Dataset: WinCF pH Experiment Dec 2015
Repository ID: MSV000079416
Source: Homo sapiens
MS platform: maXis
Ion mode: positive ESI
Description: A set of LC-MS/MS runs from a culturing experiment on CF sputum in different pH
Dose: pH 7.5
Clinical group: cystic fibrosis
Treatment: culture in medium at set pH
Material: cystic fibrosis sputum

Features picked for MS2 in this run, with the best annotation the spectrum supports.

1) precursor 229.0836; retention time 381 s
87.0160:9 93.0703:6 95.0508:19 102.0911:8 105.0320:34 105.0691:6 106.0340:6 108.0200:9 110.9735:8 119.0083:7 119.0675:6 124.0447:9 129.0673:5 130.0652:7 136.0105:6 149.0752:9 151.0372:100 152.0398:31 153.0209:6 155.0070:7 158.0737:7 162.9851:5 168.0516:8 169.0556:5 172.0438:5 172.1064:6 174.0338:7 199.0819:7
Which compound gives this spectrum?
C14H13O3+; most likely C14H12O3 as [M+H]+. No structure assigned. Class: Benzene and substituted derivatives.
Fragment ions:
- 151.0372 C8H7O3+ (C6H6 lost)
- 105.0691 C8H9+
- 105.0320 C7H5O+
- 93.0703 C7H9+
Structure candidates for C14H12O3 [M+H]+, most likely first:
- oxybenzone, COc1ccc(C(=O)c2ccccc2)c(O)c1 (0.25)
- Salicylic acid p-tolyl ester, Cc1ccc(OC(=O)c2ccccc2O)cc1 (0.20)
- something else (0.55)

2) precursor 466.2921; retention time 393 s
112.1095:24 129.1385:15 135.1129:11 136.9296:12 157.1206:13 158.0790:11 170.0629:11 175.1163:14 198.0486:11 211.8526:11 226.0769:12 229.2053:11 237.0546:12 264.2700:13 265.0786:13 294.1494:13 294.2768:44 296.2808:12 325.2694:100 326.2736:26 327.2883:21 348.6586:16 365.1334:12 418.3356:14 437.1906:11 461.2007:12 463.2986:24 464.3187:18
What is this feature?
Fragments are those of a lysophosphatidylethanolamine. Mass fits LPE 17:1, C22H44NO7P, as [M+H]+.
Fragment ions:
- 327.2883 C20H39O3+
- 294.2768 C19H36NO+
- 157.1206 C9H17O2+

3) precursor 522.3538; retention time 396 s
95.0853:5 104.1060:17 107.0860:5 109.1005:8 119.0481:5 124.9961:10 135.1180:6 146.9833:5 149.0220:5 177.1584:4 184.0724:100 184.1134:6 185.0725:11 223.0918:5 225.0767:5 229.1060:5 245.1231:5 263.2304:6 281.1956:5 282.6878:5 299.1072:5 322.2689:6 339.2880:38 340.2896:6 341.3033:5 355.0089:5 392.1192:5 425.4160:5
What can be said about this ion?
Ion formula C26H53NO7P+; adduct and structure open. Class: Glycerophospholipids.
Fragment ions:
- 341.3033 C21H41O3+
- 339.2880 C21H39O3+
- 184.0724 C5H15NO4P+
- 149.0220 C8H5O3+
- 146.9833 C4H4O4P+
- 119.0481 C8H7O+
- 109.1005 C8H13+
- 107.0860 C8H11+
- 104.1060 C5H14NO+
- 95.0853 C7H11+

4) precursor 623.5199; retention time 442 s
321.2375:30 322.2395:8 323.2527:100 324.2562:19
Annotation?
Ion formula C36H72NaO6+; adduct and structure open.
Fragment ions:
- 323.2527 C18H36NaO3+
- 321.2375 C18H34NaO3+

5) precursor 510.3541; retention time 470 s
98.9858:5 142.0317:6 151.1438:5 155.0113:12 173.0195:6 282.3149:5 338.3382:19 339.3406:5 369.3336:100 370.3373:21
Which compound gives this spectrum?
lysophosphatidylethanolamine; LPE 20:0; C25H52NO7P; [M+H]+. The spectrum gives chain length, not branching or attachment site.
Fragment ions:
- 369.3336 C23H45O3+
- 338.3382 C22H44NO+
- 282.3149 C19H40N+
- 173.0195 C3H10O6P+

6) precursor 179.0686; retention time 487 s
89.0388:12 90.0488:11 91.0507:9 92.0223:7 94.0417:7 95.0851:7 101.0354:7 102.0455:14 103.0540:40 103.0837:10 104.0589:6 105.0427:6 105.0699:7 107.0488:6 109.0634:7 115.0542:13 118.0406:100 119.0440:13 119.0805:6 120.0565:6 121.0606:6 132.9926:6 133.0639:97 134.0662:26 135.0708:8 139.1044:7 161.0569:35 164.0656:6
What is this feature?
Ion formula C10H11O3+; adduct and structure open. Class: Cinnamic acids and derivatives. Possibly formed in the source.
Fragment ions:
- 133.0639 C9H9O+ (CH2O2 lost)
- 118.0406 C8H6O+•
- 115.0542 C9H7+ (CH2O2 + H2O lost)
- 109.0634 C7H9O+ (C3H2O2 lost)
- 107.0488 C7H7O+ (C3H4O2 lost)
- 105.0699 C8H9+ (C2H2O3 lost)
- 103.0540 C8H7+ (C2H4O3 lost)
- 102.0455 C8H6+•
- 95.0851 C7H11+ (C3O3 lost)
- 89.0388 C7H5+ (C3H6O3 lost)

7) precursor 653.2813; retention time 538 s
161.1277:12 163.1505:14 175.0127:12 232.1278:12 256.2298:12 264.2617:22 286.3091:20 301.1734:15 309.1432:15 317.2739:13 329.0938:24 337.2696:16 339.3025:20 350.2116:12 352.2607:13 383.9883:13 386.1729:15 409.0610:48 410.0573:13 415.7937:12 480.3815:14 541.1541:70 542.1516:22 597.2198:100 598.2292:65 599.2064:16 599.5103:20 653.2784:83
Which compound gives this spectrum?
Ion C36H40F3N2O6+; neutral C36H39F3N2O6, RDBE 17; structure open.
Fragment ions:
- 653.2784 C36H40F3N2O6+ precursor
- 598.2292 C32H33F3N2O6+•
- 597.2198 C32H32F3N2O6+ (C4H8 lost)
- 541.1541 C28H24F3N2O6+
- 410.0573 C22H12F2O6+•
- 161.1277 C7H17N2O2+

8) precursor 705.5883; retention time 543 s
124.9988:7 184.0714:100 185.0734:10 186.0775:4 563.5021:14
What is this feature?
[M+H]+ of SM 34:0;O2, C39H81N2O6P (rule-based lipid annotation).
Fragment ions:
- 184.0714 C5H15NO4P+

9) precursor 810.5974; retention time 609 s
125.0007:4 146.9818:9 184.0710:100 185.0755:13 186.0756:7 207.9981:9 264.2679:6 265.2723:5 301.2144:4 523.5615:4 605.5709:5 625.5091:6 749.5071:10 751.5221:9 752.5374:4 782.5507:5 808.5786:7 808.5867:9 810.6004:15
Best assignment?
Ion formula C46H85NO8P+; adduct and structure open. Class: Glycerophospholipids.
Fragment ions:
- 810.6004 C46H85NO8P+ precursor
- 751.5221 C43H76O8P+ (C3H9N lost)
- 301.2144 C20H29O2+
- 264.2679 C18H34N+
- 184.0710 C9H12O4+•

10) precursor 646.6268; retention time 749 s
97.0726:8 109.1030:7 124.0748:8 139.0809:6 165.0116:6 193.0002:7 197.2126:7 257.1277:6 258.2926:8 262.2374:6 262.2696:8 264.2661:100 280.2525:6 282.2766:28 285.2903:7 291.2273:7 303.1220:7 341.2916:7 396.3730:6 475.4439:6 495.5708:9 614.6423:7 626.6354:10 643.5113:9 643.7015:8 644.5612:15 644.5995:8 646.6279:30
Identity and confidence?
Unknown.

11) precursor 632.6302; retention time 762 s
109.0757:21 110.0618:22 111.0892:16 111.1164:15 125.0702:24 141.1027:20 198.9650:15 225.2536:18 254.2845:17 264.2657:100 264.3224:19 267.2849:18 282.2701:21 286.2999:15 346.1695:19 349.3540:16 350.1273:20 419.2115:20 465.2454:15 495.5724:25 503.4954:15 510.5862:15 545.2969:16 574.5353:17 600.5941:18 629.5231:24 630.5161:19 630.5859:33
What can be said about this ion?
Head-group and chain ions give ceramide: Cer 18:1;O2/24:0, C42H83NO3, [M+H-H2O]+.
Fragment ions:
- 264.2657 C18H34N+
- 254.2845 C17H36N+
- 111.1164 C8H15+
